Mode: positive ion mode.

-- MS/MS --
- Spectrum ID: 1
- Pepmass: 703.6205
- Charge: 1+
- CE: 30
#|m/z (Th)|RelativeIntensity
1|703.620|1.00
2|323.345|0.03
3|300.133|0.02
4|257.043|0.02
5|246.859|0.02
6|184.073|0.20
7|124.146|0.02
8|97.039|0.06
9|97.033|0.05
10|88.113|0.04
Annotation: No confident match or formula. RT = 934 s

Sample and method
Source: Mus musculus
MS platform: Thermo Q Exactive Plus Orbitrap
Time: 48 hours after transfection
Material: Neuro2A cells
Strain: N2A Piezo1 knockout cell line
Method: positive ionization, reversed phase lipidomics
Sample: chromatography: Reversed phase; Agilent InfinityLab Poroshell 120 EC-C18 (100 x 3mm,2.7um)
Title: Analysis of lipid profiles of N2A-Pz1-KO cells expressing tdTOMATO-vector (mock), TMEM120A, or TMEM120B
